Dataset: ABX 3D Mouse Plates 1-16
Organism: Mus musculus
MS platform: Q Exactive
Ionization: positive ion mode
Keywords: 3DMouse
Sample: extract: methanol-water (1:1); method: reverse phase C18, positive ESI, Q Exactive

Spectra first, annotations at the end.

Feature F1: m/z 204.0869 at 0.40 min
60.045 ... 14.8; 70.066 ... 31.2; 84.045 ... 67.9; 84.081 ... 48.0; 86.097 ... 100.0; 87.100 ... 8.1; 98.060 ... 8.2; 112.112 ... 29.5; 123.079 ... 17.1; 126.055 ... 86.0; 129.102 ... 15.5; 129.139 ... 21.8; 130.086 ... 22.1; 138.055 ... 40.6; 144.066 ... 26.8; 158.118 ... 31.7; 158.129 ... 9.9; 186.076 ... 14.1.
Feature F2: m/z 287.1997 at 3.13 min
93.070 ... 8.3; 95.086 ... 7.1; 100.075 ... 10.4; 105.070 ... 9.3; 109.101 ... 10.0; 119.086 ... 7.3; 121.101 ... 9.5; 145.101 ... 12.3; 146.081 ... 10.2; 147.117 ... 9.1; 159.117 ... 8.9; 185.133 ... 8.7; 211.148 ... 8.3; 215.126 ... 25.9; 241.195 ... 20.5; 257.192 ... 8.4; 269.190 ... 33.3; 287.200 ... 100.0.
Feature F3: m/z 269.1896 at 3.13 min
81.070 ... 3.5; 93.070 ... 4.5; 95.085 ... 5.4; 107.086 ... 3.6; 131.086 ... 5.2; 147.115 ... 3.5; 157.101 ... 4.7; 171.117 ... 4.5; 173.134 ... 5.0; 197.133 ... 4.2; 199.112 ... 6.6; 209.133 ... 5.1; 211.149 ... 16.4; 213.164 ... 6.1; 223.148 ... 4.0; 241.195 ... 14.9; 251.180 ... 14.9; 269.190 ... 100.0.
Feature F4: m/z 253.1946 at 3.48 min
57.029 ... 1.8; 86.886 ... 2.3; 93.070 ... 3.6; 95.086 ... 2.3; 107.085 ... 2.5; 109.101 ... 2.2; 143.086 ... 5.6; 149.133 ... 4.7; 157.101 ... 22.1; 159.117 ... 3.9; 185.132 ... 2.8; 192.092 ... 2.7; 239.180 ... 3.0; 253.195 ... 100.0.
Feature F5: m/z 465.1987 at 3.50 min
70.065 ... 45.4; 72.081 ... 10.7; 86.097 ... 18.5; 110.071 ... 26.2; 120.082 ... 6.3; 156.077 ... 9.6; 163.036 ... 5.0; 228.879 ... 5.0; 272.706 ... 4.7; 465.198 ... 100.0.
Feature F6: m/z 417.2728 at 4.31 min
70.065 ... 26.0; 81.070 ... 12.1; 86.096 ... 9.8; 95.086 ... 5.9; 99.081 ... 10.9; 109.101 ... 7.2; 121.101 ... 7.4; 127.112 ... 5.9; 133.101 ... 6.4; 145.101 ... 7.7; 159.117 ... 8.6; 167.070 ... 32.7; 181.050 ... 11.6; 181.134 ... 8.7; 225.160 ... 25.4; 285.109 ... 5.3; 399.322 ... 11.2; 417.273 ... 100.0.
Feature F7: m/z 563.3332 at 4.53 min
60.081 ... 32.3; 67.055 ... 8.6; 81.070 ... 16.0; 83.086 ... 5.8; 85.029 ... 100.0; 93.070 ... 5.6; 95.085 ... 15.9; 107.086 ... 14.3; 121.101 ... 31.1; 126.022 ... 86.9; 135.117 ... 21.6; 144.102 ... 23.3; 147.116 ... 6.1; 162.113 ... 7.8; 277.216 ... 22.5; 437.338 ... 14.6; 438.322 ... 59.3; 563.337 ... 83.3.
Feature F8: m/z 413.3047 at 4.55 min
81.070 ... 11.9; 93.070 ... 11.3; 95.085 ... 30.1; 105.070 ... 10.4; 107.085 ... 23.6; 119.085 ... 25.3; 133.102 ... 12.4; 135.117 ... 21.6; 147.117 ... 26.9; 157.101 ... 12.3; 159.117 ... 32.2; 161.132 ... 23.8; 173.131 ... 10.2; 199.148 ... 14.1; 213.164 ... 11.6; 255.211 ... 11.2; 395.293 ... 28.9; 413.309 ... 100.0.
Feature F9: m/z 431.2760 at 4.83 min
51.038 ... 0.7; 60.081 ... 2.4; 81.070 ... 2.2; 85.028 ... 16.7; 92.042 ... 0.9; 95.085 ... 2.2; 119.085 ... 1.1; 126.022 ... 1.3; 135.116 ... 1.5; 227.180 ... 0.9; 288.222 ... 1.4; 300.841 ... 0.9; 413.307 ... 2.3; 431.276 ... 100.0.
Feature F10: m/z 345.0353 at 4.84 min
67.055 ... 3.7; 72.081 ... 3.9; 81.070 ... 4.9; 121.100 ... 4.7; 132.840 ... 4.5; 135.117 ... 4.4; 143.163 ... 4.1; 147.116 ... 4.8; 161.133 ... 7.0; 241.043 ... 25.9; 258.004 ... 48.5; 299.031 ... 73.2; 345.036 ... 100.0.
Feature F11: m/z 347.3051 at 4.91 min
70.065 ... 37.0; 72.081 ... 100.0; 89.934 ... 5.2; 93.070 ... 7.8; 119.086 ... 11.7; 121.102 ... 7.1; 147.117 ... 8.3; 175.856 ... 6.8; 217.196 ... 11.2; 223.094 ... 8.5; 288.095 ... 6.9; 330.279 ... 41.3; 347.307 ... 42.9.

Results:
F1 (204.0869): Ion formula C8H14NO5+; adduct and structure open.
Annotated peaks: 60.045 C2H6NO+; 70.066 C4H8N+; 84.045 C4H6NO+; 84.081 C5H10N+; 86.097 C5H12N+; 98.060 C5H8NO+; 126.055 C6H8NO2+ (loss of C2H6O3); 130.086 C6H12NO2+ (loss of C2H2O3); 138.055 C7H8NO2+ (loss of CH6O3); 144.066 C6H10NO3+ (loss of C2H4O2); 186.076 C8H12NO4+ (loss of H2O)
F2 (287.1997): Ion formula C19H27O2+; adduct and structure open.
Annotated peaks: 93.070 C7H9+; 95.086 C7H11+; 105.070 C8H9+; 109.101 C8H13+; 119.086 C9H11+; 121.101 C9H13+; 145.101 C11H13+; 147.117 C11H15+; 159.117 C12H15+; 185.133 C14H17+; 211.148 C16H19+ (loss of C3H8O2); 241.195 C18H25+ (loss of CH2O2); 269.190 C19H25O+ (loss of H2O); 287.200 C19H27O2+ precursor
Possible structures for C19H26O2 [M+H]+ (probability): CC12CCC3C(CCC4CC=CCC43C=O)C1CCC2=O, p=15%; other, p=85%
F3 (269.1896): Ion formula C19H25O+; adduct and structure open. Possibly an in-source product of F2.
Annotated peaks: 81.070 C6H9+; 93.070 C7H9+; 95.085 C7H11+; 107.086 C8H11+; 131.086 C10H11+; 157.101 C12H13+; 171.117 C13H15+ (loss of C6H10O); 197.133 C15H17+ (loss of C4H8O); 199.112 C14H15O+ (loss of C5H10); 209.133 C16H17+ (loss of C3H8O); 211.149 C16H19+ (loss of C3H6O); 213.164 C16H21+ (loss of C3H4O); 223.148 C17H19+ (loss of C2H6O); 241.195 C18H25+ (loss of CO); 251.180 C19H23+ (loss of H2O); 269.190 C19H25O+ precursor
F4 (253.1946): Ion formula C19H25+; adduct and structure open.
Annotated peaks: 93.070 C7H9+; 95.086 C7H11+; 107.085 C8H11+; 109.101 C8H13+; 143.086 C11H11+; 149.133 C11H17+; 157.101 C12H13+ (loss of C7H12); 159.117 C12H15+ (loss of C7H10); 185.132 C14H17+ (loss of C5H8); 239.180 C18H23+ (loss of CH2); 253.195 C19H25+ precursor
F5 (465.1987): Ion C24H30N2NaO6+, likely [M+Na]+ of C24H30N2O6; structure open. Likely class: Cinnamic acids and derivatives. This ion alone may not settle the call.
Annotated peaks: 70.065 C4H8N+; 72.081 C4H10N+; 86.097 C5H12N+; 163.036 C7H8NaO3+; 465.198 C24H30N2NaO6+ precursor
F6 (417.2728): Ion formula C22H38N2NaO4+; adduct and structure open. This ion alone may not settle the call.
Annotated peaks: 70.065 C4H8N+; 81.070 C6H9+; 86.096 C5H12N+; 95.086 C7H11+; 99.081 C6H11O+; 109.101 C8H13+; 121.101 C9H13+; 127.112 C8H15O+; 133.101 C10H13+; 145.101 C11H13+; 159.117 C12H15+; 167.070 C9H11O3+; 181.050 C9H9O4+; 181.134 C10H17N2O+; 225.160 C12H21N2O2+; 417.273 C22H38N2NaO4+ precursor
F7 (563.3332): Ion C27H51N2O8S+, likely [M+H]+ of C27H50N2O8S; structure open.
Annotated peaks: 60.081 C3H10N+; 67.055 C5H7+; 81.070 C6H9+; 83.086 C6H11+; 85.029 C4H5O2+; 93.070 C7H9+; 95.085 C7H11+; 107.086 C8H11+; 121.101 C9H13+; 126.022 C2H8NO3S+; 135.117 C10H15+; 144.102 C7H14NO2+; 147.116 C11H15+; 162.113 C7H16NO3+; 277.216 C18H29O2+; 437.338 C25H45N2O4+; 438.322 C25H44NO5+; 563.337 C27H51N2O8S+ precursor
Possible structures for C27H50N2O8S [M+H]+ (probability): C[N+](C)(C)CC(CC(=O)[O-])OC(=O)CCCCCCCC=CCCCCCCCC(=O)NCCS(=O)(=O)O (in silico), p=19%; other, p=81%
F8 (413.3047): Unassigned.
F9 (431.2760): cholic acid, CC(CCC(=O)O)C1CCC2C3C(O)CC4CC(O)CCC4(C)C3CC(O)C12C or a close isomer (C24H40O5, [M+Na]+). This ion alone may not settle the call.
Annotated peaks: 81.070 C6H9+; 85.028 C4H5O2+; 95.085 C7H11+; 119.085 C9H11+; 135.116 C10H15+; 227.180 C17H23+; 431.276 C24H40NaO5+ precursor
F10 (345.0353): Ion C16H13N2O3S2+, likely [M+H]+ of C16H12N2O3S2; structure open.
Annotated peaks: 67.055 C5H7+; 241.043 C13H9N2OS+; 258.004 C13H8NOS2+ (loss of C3H5NO2); 299.031 C15H11N2OS2+ (loss of CH2O2); 345.036 C16H13N2O3S2+ precursor
Possible structures for C16H12N2O3S2 [M+H]+ (probability): O=C(O)C1CSC(C2=NC3=CC(C=c4cc(O)ccc4=C3)S2)=N1, p=12%; COc1ccc2c(ccc3nc(C4=NC(C(=O)O)CS4)sc32)c1 (in silico), p=10%; O=C(O)C1CSC(c2cc(O)c3c(c2)Sc2ccccc2N3)=N1 (in silico), p=3%; other, p=75%
F11 (347.3051): Ion formula C22H39N2O+; adduct and structure open.
Annotated peaks: 70.065 C4H8N+; 72.081 C4H10N+; 93.070 C7H9+; 119.086 C9H11+; 121.102 C9H13+; 147.117 C11H15+; 330.279 C22H36NO+ (loss of NH3); 347.307 C22H39N2O+ precursor
